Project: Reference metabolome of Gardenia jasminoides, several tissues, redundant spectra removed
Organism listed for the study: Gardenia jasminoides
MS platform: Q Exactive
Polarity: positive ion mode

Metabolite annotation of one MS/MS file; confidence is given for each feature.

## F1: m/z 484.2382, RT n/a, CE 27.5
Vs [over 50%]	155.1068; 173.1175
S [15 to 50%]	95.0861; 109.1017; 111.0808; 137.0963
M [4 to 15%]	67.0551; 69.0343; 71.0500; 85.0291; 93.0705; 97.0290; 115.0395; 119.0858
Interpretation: Ion C20H38NO12+, likely [M+NH4]+ of C20H34O12; structure open. (p = 0.93).
Annotated peaks: 173.1175 = C9H17O3+; 155.1068 = C9H15O2+; 137.0963 = C9H13O+; 119.0858 = C9H11+; 115.0395 = C5H7O3+; 111.0808 = C7H11O+; 109.1017 = C8H13+; 97.0290 = C5H5O2+; 95.0861 = C7H11+; 93.0705 = C7H9+; 85.0291 = C4H5O2+; 71.0500 = C4H7O+; 69.0343 = C4H5O+; 67.0551 = C5H7+

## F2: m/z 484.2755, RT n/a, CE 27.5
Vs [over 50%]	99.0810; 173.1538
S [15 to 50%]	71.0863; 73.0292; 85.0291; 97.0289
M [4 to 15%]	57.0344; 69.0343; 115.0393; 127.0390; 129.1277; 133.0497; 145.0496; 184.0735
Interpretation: Ion C21H42NO11+, likely [M+NH4]+ of C21H38O11; structure open. Likely class: Fatty Acyls. (p = 0.97).
Annotated peaks: 173.1538 = C10H21O2+; 145.0496 = C6H9O4+; 133.0497 = C5H9O4+; 129.1277 = C8H17O+; 127.0390 = C6H7O3+; 115.0393 = C5H7O3+; 99.0810 = C6H11O+; 97.0289 = C5H5O2+; 85.0291 = C4H5O2+; 73.0292 = C3H5O2+; 71.0863 = C5H11+; 69.0343 = C4H5O+; 57.0344 = C3H5O+

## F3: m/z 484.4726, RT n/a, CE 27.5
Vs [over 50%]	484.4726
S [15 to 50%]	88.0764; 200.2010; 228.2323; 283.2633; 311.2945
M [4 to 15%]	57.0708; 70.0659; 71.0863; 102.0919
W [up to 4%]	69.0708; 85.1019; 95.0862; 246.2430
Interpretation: Composition C30H62NO3+; not identified further. (p = 0.97).
Annotated peaks: 484.4726 = C30H62NO3+ (precursor); 311.2945 = C20H39O2+; 283.2633 = C18H35O2+; 246.2430 = C14H32NO2+; 228.2323 = C14H30NO+; 200.2010 = C12H26NO+; 95.0862 = C7H11+; 85.1019 = C6H13+; 71.0863 = C5H11+; 69.0708 = C5H9+; 57.0708 = C4H9+

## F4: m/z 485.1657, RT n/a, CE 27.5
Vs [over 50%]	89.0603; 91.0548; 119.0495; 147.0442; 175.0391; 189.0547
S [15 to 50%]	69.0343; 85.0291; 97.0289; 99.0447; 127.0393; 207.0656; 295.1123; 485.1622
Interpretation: Composition C22H29O12+; not identified further. (p = 0.94).
Annotated peaks: 485.1622 = C22H29O12+ (precursor); 207.0656 = C11H11O4+; 189.0547 = C11H9O3+; 175.0391 = C10H7O3+; 147.0442 = C9H7O2+; 127.0393 = C6H7O3+; 119.0495 = C8H7O+; 99.0447 = C5H7O2+; 97.0289 = C5H5O2+; 91.0548 = C7H7+; 89.0603 = C4H9O2+; 85.0291 = C4H5O2+; 69.0343 = C4H5O+

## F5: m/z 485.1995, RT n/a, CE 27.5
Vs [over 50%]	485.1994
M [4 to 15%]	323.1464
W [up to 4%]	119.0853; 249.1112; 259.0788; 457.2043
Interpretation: Composition C21H34NaO11+; not identified further. (p = 0.98).
Annotated peaks: 485.1994 = C21H34NaO11+ (precursor); 457.2043 = C20H34NaO10+ loss of CO; 323.1464 = C15H24NaO6+; 259.0788 = C9H16NaO7+; 249.1112 = C12H18NaO4+; 119.0853 = C9H11+

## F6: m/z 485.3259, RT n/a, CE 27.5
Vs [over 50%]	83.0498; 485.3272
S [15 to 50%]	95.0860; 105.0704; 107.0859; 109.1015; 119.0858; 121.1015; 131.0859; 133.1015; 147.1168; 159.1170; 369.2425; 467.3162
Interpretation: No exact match. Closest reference: Alisol F 24-acetate, CC(=O)OC(C1CC(C)C2=C3CC(O)C4C5(C)CCC(=O)C(C)(C)C5CCC4(C)C3(C)CC2O1)C(C)(C)O ([M+H-H2O]+ 513.3575), shifted by -28.0313 (-C2H4). Ion formula C30H45O5+. Treat the relationship as a lead only.
Annotated peaks: 485.3272 = C30H45O5+ (precursor); 159.1170 = C12H15+; 147.1168 = C11H15+; 133.1015 = C10H13+; 131.0859 = C10H11+; 121.1015 = C9H13+; 119.0858 = C9H11+; 109.1015 = C8H13+; 107.0859 = C8H11+; 105.0704 = C8H9+; 95.0860 = C7H11+; 83.0498 = C5H7O+

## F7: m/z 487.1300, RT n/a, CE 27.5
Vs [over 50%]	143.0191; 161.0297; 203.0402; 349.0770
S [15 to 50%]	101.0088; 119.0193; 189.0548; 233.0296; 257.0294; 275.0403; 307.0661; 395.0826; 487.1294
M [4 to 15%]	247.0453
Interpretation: Formula only (level 4): C17H17F3N8O6, [M+H]+.
Annotated peaks: 487.1294 = C17H18F3N8O6+ (precursor); 257.0294 = C9H4F3N4O2+

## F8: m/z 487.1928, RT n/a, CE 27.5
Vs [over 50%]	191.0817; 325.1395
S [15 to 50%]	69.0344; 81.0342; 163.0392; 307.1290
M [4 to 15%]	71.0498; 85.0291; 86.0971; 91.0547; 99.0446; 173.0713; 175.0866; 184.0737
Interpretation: Composition C21H31N2O11+; not identified further. (p = 0.94).
Annotated peaks: 325.1395 = C15H21N2O6+; 307.1290 = C15H19N2O5+; 191.0817 = C10H11N2O2+; 184.0737 = C9H12O4+•; 175.0866 = C10H11N2O+; 173.0713 = C10H9N2O+; 163.0392 = C9H7O3+; 99.0446 = C5H7O2+; 91.0547 = C7H7+; 86.0971 = C5H12N+; 85.0291 = C4H5O2+; 81.0342 = C5H5O+; 71.0498 = C4H7O+; 69.0344 = C4H5O+

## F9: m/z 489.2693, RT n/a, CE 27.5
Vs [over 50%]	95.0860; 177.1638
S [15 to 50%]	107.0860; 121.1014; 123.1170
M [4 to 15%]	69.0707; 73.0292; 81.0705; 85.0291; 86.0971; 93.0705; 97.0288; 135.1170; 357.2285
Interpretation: Composition C24H41O10+; not identified further. (p = 1.00).
Annotated peaks: 357.2285 = C19H33O6+; 177.1638 = C13H21+; 135.1170 = C10H15+; 123.1170 = C9H15+; 121.1014 = C9H13+; 107.0860 = C8H11+; 97.0288 = C5H5O2+; 95.0860 = C7H11+; 93.0705 = C7H9+; 85.0291 = C4H5O2+; 81.0705 = C6H9+; 73.0292 = C3H5O2+; 69.0707 = C5H9+

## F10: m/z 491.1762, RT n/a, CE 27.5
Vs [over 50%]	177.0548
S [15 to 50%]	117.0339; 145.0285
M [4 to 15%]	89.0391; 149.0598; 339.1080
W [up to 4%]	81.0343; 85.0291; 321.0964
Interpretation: Composition C21H31O13+; not identified further. (p = 1.00).
Annotated peaks: 339.1080 = C16H19O8+; 177.0548 = C10H9O3+; 149.0598 = C9H9O2+; 145.0285 = C9H5O2+; 117.0339 = C8H5O+; 89.0391 = C7H5+

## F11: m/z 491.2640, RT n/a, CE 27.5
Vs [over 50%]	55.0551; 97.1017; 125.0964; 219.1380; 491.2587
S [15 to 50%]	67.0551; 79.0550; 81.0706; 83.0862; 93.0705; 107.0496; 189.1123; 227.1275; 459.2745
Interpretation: Unassigned.

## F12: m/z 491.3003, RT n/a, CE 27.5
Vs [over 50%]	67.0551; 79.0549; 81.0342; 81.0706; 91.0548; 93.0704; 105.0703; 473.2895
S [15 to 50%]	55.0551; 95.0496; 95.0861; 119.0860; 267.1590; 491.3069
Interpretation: Composition C28H43O7+; not identified further. (p = 0.93).
Annotated peaks: 491.3069 = C28H43O7+ (precursor); 473.2895 = C28H41O6+ loss of H2O; 267.1590 = C15H23O4+; 119.0860 = C9H11+; 105.0703 = C8H9+; 95.0861 = C7H11+; 95.0496 = C6H7O+; 93.0704 = C7H9+; 91.0548 = C7H7+; 81.0706 = C6H9+; 81.0342 = C5H5O+; 79.0549 = C6H7+; 67.0551 = C5H7+; 55.0551 = C4H7+

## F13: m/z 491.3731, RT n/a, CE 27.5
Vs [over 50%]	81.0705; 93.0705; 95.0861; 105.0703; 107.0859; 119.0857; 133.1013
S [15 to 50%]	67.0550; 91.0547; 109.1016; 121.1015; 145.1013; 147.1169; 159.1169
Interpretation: Composition C30H51O5+; not identified further. (p = 1.00).
Annotated peaks: 159.1169 = C12H15+; 147.1169 = C11H15+; 145.1013 = C11H13+; 133.1013 = C10H13+; 121.1015 = C9H13+; 119.0857 = C9H11+; 109.1016 = C8H13+; 107.0859 = C8H11+; 105.0703 = C8H9+; 95.0861 = C7H11+; 93.0705 = C7H9+; 91.0547 = C7H7+; 81.0705 = C6H9+; 67.0550 = C5H7+

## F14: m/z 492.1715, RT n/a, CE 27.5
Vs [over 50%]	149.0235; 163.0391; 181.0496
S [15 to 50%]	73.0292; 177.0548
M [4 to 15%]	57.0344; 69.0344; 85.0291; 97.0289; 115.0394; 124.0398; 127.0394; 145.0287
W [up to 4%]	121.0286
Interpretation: Ion C20H30NO13+, likely [M+NH4]+ of C20H26O13; structure open. Likely class: Organooxygen compounds. (p = 0.95).
Annotated peaks: 181.0496 = C9H9O4+; 177.0548 = C10H9O3+; 163.0391 = C9H7O3+; 149.0235 = C8H5O3+; 145.0287 = C9H5O2+; 127.0394 = C6H7O3+; 115.0394 = C5H7O3+; 97.0289 = C5H5O2+; 85.0291 = C4H5O2+; 73.0292 = C3H5O2+; 69.0344 = C4H5O+; 57.0344 = C3H5O+
Candidates for C20H26O13 [M+NH4]+, with the chance of each: COC(=O)c1ccccc1C(=O)OC1OC(COC2OCC(O)C(O)C2O)C(O)C(O)C1O (in silico), p=0.14; not listed, p=0.86

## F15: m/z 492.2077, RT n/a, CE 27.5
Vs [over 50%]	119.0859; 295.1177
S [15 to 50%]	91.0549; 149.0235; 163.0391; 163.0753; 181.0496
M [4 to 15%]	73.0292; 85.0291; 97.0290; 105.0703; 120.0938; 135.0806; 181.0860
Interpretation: Ion C21H34NO12+, likely [M+NH4]+ of C21H30O12; structure open. (p = 0.99).
Annotated peaks: 295.1177 = C15H19O6+; 181.0860 = C10H13O3+; 181.0496 = C9H9O4+; 163.0753 = C10H11O2+; 163.0391 = C9H7O3+; 149.0235 = C8H5O3+; 135.0806 = C9H11O+; 120.0938 = C9H12+•; 119.0859 = C9H11+; 105.0703 = C8H9+; 97.0290 = C5H5O2+; 91.0549 = C7H7+; 85.0291 = C4H5O2+; 73.0292 = C3H5O2+

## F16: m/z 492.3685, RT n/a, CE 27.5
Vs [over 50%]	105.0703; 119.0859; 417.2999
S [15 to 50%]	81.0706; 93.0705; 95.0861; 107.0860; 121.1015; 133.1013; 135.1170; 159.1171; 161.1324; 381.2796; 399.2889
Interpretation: Ion C29H50NO5+, likely [M+NH4]+ of C29H46O5; structure open. (p = 0.90).
Annotated peaks: 417.2999 = C26H41O4+ loss of C3H9NO; 381.2796 = C26H37O2+; 161.1324 = C12H17+; 159.1171 = C12H15+; 135.1170 = C10H15+; 133.1013 = C10H13+; 121.1015 = C9H13+; 119.0859 = C9H11+; 107.0860 = C8H11+; 105.0703 = C8H9+; 95.0861 = C7H11+; 93.0705 = C7H9+; 81.0706 = C6H9+

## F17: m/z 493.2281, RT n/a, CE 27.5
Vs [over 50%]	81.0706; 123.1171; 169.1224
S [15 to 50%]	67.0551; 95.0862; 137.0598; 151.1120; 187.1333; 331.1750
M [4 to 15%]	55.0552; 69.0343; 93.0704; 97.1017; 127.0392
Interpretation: Composition C22H37O12+; not identified further. (p = 1.00).
Annotated peaks: 331.1750 = C16H27O7+; 187.1333 = C10H19O3+; 169.1224 = C10H17O2+; 151.1120 = C10H15O+; 137.0598 = C8H9O2+; 127.0392 = C6H7O3+; 123.1171 = C9H15+; 97.1017 = C7H13+; 95.0862 = C7H11+; 93.0704 = C7H9+; 81.0706 = C6H9+; 69.0343 = C4H5O+; 67.0551 = C5H7+; 55.0552 = C4H7+

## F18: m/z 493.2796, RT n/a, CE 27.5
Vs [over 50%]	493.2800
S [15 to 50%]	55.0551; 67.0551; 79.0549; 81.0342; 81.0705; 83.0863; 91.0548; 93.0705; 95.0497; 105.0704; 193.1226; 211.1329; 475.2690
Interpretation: Best ion formula, uncertain: C27H41O8+. (p = 0.81).
Annotated peaks: 493.2800 = C27H41O8+ (precursor); 475.2690 = C27H39O7+ loss of H2O; 211.1329 = C12H19O3+; 193.1226 = C12H17O2+; 105.0704 = C8H9+; 95.0497 = C6H7O+; 93.0705 = C7H9+; 91.0548 = C7H7+; 83.0863 = C6H11+; 81.0705 = C6H9+; 81.0342 = C5H5O+; 79.0549 = C6H7+; 67.0551 = C5H7+; 55.0551 = C4H7+

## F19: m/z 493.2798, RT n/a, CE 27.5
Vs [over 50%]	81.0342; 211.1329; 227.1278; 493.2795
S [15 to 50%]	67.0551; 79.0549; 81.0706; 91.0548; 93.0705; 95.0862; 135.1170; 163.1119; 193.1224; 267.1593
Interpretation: Best ion formula, uncertain: C27H41O8+. (p = 0.81).
Annotated peaks: 493.2795 = C27H41O8+ (precursor); 267.1593 = C15H23O4+; 227.1278 = C12H19O4+; 211.1329 = C12H19O3+; 193.1224 = C12H17O2+; 163.1119 = C11H15O+; 135.1170 = C10H15+; 95.0862 = C7H11+; 93.0705 = C7H9+; 91.0548 = C7H7+; 81.0706 = C6H9+; 81.0342 = C5H5O+; 79.0549 = C6H7+; 67.0551 = C5H7+

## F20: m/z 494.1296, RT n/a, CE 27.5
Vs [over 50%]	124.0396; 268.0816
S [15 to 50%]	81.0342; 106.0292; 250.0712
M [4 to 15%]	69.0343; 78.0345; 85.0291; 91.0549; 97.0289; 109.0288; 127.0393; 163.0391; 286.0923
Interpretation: Best ion formula, uncertain: C22H24NO12+. (p = 0.81).
Annotated peaks: 286.0923 = C12H16NO7+; 268.0816 = C12H14NO6+; 250.0712 = C12H12NO5+; 163.0391 = C9H7O3+; 127.0393 = C6H7O3+; 124.0396 = C6H6NO2+; 109.0288 = C6H5O2+; 106.0292 = C6H4NO+; 97.0289 = C5H5O2+; 91.0549 = C7H7+; 85.0291 = C4H5O2+; 81.0342 = C5H5O+; 78.0345 = C5H4N+; 69.0343 = C4H5O+

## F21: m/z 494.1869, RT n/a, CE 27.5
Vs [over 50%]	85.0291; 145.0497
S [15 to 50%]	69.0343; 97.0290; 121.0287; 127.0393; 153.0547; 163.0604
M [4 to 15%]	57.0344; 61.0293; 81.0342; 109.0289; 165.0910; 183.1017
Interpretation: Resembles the [M+NH4]+ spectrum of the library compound (C=CCc1ccc(OC2OC(COC3OC(CO)C(O)C(O)C3O)C(O)C(O)C2O)c(O)c1, m/z 492.2076); the precursor differs by +O -CH2. Formula C20H28O13, [M+NH4]+. Treat the relationship as a lead only.
Annotated peaks: 163.0604 = C6H11O5+; 153.0547 = C8H9O3+; 145.0497 = C6H9O4+; 127.0393 = C6H7O3+; 109.0289 = C6H5O2+; 97.0290 = C5H5O2+; 85.0291 = C4H5O2+; 81.0342 = C5H5O+; 69.0343 = C4H5O+; 61.0293 = C2H5O2+; 57.0344 = C3H5O+

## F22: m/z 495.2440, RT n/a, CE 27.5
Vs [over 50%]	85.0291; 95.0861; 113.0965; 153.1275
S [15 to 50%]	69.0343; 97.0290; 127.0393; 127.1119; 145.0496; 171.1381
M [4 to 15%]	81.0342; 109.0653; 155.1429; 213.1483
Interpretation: Composition C22H39O12+; not identified further. (p = 0.97).
Annotated peaks: 213.1483 = C12H21O3+; 171.1381 = C10H19O2+; 155.1429 = C10H19O+; 153.1275 = C10H17O+; 145.0496 = C6H9O4+; 127.1119 = C8H15O+; 127.0393 = C6H7O3+; 113.0965 = C7H13O+; 109.0653 = C7H9O+; 97.0290 = C5H5O2+; 95.0861 = C7H11+; 85.0291 = C4H5O2+; 81.0342 = C5H5O+; 69.0343 = C4H5O+

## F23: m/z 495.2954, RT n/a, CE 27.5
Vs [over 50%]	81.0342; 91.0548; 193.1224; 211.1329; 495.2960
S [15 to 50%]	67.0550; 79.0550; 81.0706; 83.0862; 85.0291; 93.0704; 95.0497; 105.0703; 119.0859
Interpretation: Best ion formula, uncertain: C27H43O8+. (p = 0.83).
Annotated peaks: 495.2960 = C27H43O8+ (precursor); 211.1329 = C12H19O3+; 193.1224 = C12H17O2+; 119.0859 = C9H11+; 105.0703 = C8H9+; 95.0497 = C6H7O+; 93.0704 = C7H9+; 91.0548 = C7H7+; 85.0291 = C4H5O2+; 83.0862 = C6H11+; 81.0706 = C6H9+; 81.0342 = C5H5O+; 79.0550 = C6H7+; 67.0550 = C5H7+

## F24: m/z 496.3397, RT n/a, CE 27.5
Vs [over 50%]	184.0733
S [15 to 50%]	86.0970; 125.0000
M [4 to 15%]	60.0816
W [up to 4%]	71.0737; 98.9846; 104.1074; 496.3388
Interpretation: Lipid: LPC 16:0 (C24H50NO7P, [M+H]+).
Annotated peaks: 496.3388 = C24H51NO7P+ (precursor); 184.0733 = C5H15NO4P+; 125.0000 = C2H6O4P+; 86.0970 = C5H12N+; 60.0816 = C3H10N+

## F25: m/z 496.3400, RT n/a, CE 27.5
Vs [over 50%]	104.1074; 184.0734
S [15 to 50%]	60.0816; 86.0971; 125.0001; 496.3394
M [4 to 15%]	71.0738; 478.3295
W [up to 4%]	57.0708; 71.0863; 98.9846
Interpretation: Level 3: LPC 16:0 | C24H50NO7P | [M+H]+. Branching and the place of the chain on the backbone are not determined.
Annotated peaks: 496.3394 = C24H51NO7P+ (precursor); 478.3295 = C24H49NO6P+ loss of H2O; 184.0734 = C5H15NO4P+; 125.0001 = C2H6O4P+; 104.1074 = C5H14NO+; 86.0971 = C5H12N+; 60.0816 = C3H10N+

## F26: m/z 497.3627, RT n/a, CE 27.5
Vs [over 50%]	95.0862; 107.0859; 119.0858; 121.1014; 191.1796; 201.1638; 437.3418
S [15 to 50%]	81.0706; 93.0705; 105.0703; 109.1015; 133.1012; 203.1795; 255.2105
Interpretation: Composition C32H49O4+; not identified further. Likely class: Prenol lipids. (p = 1.00).
Annotated peaks: 437.3418 = C30H45O2+ loss of C2H4O2; 255.2105 = C19H27+; 203.1795 = C15H23+; 201.1638 = C15H21+; 191.1796 = C14H23+; 133.1012 = C10H13+; 121.1014 = C9H13+; 119.0858 = C9H11+; 109.1015 = C8H13+; 107.0859 = C8H11+; 105.0703 = C8H9+; 95.0862 = C7H11+; 93.0705 = C7H9+; 81.0706 = C6H9+

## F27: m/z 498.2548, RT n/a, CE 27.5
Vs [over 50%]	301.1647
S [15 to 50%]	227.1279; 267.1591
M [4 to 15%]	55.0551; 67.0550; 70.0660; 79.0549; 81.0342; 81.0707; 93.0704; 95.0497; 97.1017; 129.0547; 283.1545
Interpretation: Ion C21H40NO12+, likely [M+NH4]+ of C21H36O12; structure open. (p = 0.93).
Annotated peaks: 301.1647 = C15H25O6+; 267.1591 = C15H23O4+; 227.1279 = C12H19O4+; 129.0547 = C6H9O3+; 97.1017 = C7H13+; 95.0497 = C6H7O+; 93.0704 = C7H9+; 81.0707 = C6H9+; 81.0342 = C5H5O+; 79.0549 = C6H7+; 67.0550 = C5H7+; 55.0551 = C4H7+

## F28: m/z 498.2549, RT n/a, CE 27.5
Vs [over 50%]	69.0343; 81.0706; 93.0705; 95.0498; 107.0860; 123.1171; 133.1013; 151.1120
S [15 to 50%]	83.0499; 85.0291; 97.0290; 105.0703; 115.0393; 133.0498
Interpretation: Ion C21H40NO12+, likely [M+NH4]+ of C21H36O12; structure open. (p = 0.97).
Annotated peaks: 151.1120 = C10H15O+; 133.1013 = C10H13+; 133.0498 = C5H9O4+; 123.1171 = C9H15+; 115.0393 = C5H7O3+; 107.0860 = C8H11+; 105.0703 = C8H9+; 97.0290 = C5H5O2+; 95.0498 = C6H7O+; 93.0705 = C7H9+; 85.0291 = C4H5O2+; 83.0499 = C5H7O+; 81.0706 = C6H9+; 69.0343 = C4H5O+

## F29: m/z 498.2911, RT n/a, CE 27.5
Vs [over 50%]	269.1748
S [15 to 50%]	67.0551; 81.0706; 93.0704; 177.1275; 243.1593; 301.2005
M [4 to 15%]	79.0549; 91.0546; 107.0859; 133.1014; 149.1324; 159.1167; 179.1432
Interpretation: Ion C22H44NO11+, likely [M+NH4]+ of C22H40O11; structure open. (p = 0.96).
Annotated peaks: 269.1748 = C15H25O4+; 243.1593 = C13H23O4+; 179.1432 = C12H19O+; 177.1275 = C12H17O+; 159.1167 = C12H15+; 149.1324 = C11H17+; 133.1014 = C10H13+; 107.0859 = C8H11+; 93.0704 = C7H9+; 91.0546 = C7H7+; 81.0706 = C6H9+; 79.0549 = C6H7+; 67.0551 = C5H7+

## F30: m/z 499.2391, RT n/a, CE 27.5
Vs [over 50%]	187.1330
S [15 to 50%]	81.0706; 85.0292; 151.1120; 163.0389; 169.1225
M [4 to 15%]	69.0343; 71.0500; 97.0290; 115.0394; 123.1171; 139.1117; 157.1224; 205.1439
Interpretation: Composition C21H39O13+; not identified further. (p = 0.98).
Annotated peaks: 205.1439 = C10H21O4+; 187.1330 = C10H19O3+; 169.1225 = C10H17O2+; 163.0389 = C9H7O3+; 157.1224 = C9H17O2+; 151.1120 = C10H15O+; 139.1117 = C9H15O+; 123.1171 = C9H15+; 115.0394 = C5H7O3+; 97.0290 = C5H5O2+; 85.0292 = C4H5O2+; 81.0706 = C6H9+; 71.0500 = C4H7O+; 69.0343 = C4H5O+

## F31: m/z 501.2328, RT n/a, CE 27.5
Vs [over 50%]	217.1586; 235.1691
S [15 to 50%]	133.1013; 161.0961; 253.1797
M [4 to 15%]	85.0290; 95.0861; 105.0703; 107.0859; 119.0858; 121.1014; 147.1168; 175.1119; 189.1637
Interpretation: Composition C24H37O11+; not identified further. (p = 0.98).
Annotated peaks: 253.1797 = C15H25O3+; 235.1691 = C15H23O2+; 217.1586 = C15H21O+; 189.1637 = C14H21+; 175.1119 = C12H15O+; 161.0961 = C11H13O+; 147.1168 = C11H15+; 133.1013 = C10H13+; 121.1014 = C9H13+; 119.0858 = C9H11+; 107.0859 = C8H11+; 105.0703 = C8H9+; 95.0861 = C7H11+; 85.0290 = C4H5O2+

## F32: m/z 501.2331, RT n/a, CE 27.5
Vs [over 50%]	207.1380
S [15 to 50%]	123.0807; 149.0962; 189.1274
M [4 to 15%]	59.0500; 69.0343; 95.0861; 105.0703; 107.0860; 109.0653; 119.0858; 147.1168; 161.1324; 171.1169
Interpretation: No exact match. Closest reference: 2-Cyclohexen-1-one, 3,5,5-trimethyl-4-[3-[(6-O-beta-D-xylopyranosyl-beta-D-glucopyranosyl)oxy]butyl]-, CC1=C(CCC(C)OC2OC(COC3OCC(O)C(O)C3O)C(O)C(O)C2O)C(C)(C)CC(=O)C1 ([M+H]+ 505.2643), shifted by -4.0313 (-H4). Formula C24H36O11, [M+H]+. Treat the relationship as a lead only.
Annotated peaks: 207.1380 = C13H19O2+; 189.1274 = C13H17O+; 171.1169 = C13H15+; 161.1324 = C12H17+; 149.0962 = C10H13O+; 147.1168 = C11H15+; 123.0807 = C8H11O+; 119.0858 = C9H11+; 109.0653 = C7H9O+; 107.0860 = C8H11+; 105.0703 = C8H9+; 95.0861 = C7H11+

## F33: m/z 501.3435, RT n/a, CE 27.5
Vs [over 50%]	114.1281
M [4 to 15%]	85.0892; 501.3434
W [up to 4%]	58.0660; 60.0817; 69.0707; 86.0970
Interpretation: Composition C28H45N4O4+; not identified further. (p = 0.98).
Annotated peaks: 501.3434 = C28H45N4O4+ (precursor); 114.1281 = C7H16N+
